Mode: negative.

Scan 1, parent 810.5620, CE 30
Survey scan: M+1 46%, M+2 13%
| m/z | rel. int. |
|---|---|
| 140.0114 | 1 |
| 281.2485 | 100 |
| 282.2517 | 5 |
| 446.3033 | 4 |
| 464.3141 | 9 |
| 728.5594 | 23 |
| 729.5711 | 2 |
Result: Unknown. RT = 999 s

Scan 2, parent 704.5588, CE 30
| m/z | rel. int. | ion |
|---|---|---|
| 73.9454 | 12 |  |
| 165.2095 | 11 |  |
| 185.1936 | 13 |  |
| 241.2180 | 66 | C15H29O2- |
| 255.2330 | 100 | C16H31O2- |
| 256.2390 | 25 |  |
| 269.2475 | 57 | C17H33O2- |
| 289.7999 | 11 |  |
| 334.1975 | 12 |  |
| 449.3625 | 12 |  |
| 560.1089 | 13 |  |
| 643.5864 | 14 |  |
| 644.6089 | 28 |  |
| 704.5590 | 26 | precursor |
Result: Ion C39H79NO7P-, likely [M-H]- of C39H80NO7P; structure open. Likely class: Glycerophospholipids. RT = 999 s

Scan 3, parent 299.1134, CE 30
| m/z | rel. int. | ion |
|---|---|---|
| 57.0342 | 50 | C3H5O- |
| 59.0140 | 95 | C2H3O2- |
| 87.0090 | 100 | C3H3O3- |
| 283.9937 | 59 |  |
Result: Composition C14H19O7-; not identified further. RT = 1000 s

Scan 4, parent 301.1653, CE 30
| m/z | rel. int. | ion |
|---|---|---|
| 59.0138 | 100 | C2H3O2- |
| 87.0094 | 47 | C3H3O3- |
| 243.2489 | 41 |  |
| 301.1684 | 41 | precursor |
Result: Composition C15H25O6-; not identified further. RT = 1000 s

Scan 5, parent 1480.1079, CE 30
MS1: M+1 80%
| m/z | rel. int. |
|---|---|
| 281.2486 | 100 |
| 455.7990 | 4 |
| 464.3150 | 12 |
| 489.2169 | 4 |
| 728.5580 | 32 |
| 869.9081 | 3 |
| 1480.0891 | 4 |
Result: Unassigned. RT = 1001 s

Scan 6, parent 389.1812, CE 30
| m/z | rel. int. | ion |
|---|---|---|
| 55.0486 | 4 |  |
| 59.0138 | 100 | C2H3O2- |
| 87.0087 | 4 |  |
| 93.9057 | 3 |  |
| 97.0659 | 4 | C6H9O- |
| 99.0453 | 6 | C5H7O2- |
Result: Composition C18H29O9-; not identified further. RT = 1001 s

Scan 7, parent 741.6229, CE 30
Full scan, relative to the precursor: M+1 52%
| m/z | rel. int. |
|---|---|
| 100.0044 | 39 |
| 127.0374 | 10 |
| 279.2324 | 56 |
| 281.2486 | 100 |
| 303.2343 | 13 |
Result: No confident match or formula. RT = 1001 s

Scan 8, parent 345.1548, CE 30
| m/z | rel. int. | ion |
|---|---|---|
| 59.0138 | 100 | C2H3O2- |
| 71.9905 | 23 |  |
| 87.0087 | 30 | C3H3O3- |
| 113.0601 | 29 | C6H9O2- |
| 148.8126 | 25 |  |
| 217.0253 | 24 |  |
Result: Composition C16H25O8-; not identified further. RT = 1001 s

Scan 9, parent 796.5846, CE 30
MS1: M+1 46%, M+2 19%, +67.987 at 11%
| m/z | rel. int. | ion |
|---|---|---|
| 185.0060 | 5 |  |
| 196.0396 | 8 |  |
| 277.2171 | 100 | C18H29O2- |
| 277.2519 | 9 |  |
| 291.2354 | 6 |  |
| 303.8981 | 5 |  |
| 305.2490 | 79 | C20H33O2- |
| 306.2514 | 5 |  |
| 311.2964 | 20 | C20H39O2- |
| 339.3275 | 34 | C22H43O2- |
| 426.1190 | 6 |  |
| 555.5854 | 5 |  |
| 796.5882 | 14 | precursor |
Result: Ion C45H83NO8P-, likely [M-H]- of C45H84NO8P; structure open. Likely class: Glycerophospholipids. RT = 1002 s

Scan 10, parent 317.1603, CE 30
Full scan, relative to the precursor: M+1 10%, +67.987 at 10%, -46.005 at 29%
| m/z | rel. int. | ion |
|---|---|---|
| 57.0343 | 23 | C3H5O- |
| 59.0139 | 100 | C2H3O2- |
| 77.9819 | 24 |  |
| 87.0091 | 24 | C3H3O3- |
| 99.0451 | 68 | C5H7O2- |
| 317.1611 | 36 | precursor |
Result: Composition C15H25O7-; not identified further. RT = 1002 s

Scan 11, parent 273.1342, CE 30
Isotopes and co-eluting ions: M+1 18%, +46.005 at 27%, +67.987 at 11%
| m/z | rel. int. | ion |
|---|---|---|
| 57.0346 | 27 | C3H5O- |
| 59.0139 | 90 | C2H3O2- |
| 85.0603 | 25 |  |
| 87.0090 | 56 | C3H3O3- |
| 213.0770 | 70 | C10H13O5- (C3H8O lost) |
| 273.1349 | 100 | precursor |
Result: Composition C13H21O6-; not identified further. RT = 1002 s

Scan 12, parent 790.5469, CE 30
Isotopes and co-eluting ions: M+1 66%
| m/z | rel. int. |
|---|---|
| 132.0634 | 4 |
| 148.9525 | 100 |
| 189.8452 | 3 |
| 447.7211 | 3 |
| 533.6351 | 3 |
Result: Not annotated. RT = 1002 s

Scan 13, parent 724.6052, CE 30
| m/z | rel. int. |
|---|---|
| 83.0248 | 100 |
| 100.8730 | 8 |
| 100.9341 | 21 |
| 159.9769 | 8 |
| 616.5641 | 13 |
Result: Unassigned. RT = 1003 s

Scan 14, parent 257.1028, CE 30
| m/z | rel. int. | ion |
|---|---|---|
| 59.0141 | 64 | C2H3O2- |
| 87.0087 | 100 | C3H3O3- |
| 143.1395 | 46 |  |
| 153.0921 | 61 | C9H13O2- |
| 159.0302 | 41 | C6H7O5- (C6H10O lost) |
| 160.0098 | 43 |  |
| 197.0816 | 49 | C10H13O4- (C2H4O2 lost) |
| 201.9125 | 43 |  |
| 239.1658 | 57 |  |
| 257.1039 | 85 | precursor |
Result: Composition C12H17O6-; not identified further. RT = 1003 s

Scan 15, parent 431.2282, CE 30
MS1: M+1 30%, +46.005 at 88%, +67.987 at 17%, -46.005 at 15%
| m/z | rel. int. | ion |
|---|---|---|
| 57.0346 | 41 | C3H5O- |
| 59.0139 | 100 | C2H3O2- |
| 60.9568 | 24 |  |
| 87.0090 | 28 | C3H3O3- |
| 143.0722 | 27 | C7H11O3- |
Result: Composition C21H35O9-; not identified further. RT = 1004 s

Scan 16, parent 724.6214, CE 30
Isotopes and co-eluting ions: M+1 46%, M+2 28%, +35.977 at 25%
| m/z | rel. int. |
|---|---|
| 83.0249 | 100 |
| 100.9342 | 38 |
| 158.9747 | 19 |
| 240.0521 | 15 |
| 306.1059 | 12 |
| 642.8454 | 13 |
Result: Unknown. RT = 1004 s

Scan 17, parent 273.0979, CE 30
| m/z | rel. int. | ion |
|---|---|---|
| 59.0139 | 100 | C2H3O2- |
| 87.0086 | 50 | C3H3O3- |
| 213.0770 | 56 | C10H13O5- (C2H4O2 lost) |
| 273.0983 | 60 | precursor |
Result: Composition C12H17O7-; not identified further. RT = 1004 s

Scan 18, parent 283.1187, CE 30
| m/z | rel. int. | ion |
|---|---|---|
| 59.0138 | 81 | C2H3O2- |
| 83.0501 | 100 | C5H7O- |
Result: Composition C14H19O6-; not identified further. RT = 1004 s

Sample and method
Organism or sample type: Caenorhabditis elegans
Instrument: Thermo Orbitrap ID-X Tribrid
Preparation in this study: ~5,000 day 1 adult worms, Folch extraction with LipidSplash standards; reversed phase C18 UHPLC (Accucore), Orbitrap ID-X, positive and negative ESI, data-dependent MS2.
Sample metadata: medium: NGM plates with OP50, 51 mM NaCl; method: negative mode lipidomics, C18; material: whole worms (day 1 adults); genotype: wild type; time: day 1 adult
Dataset: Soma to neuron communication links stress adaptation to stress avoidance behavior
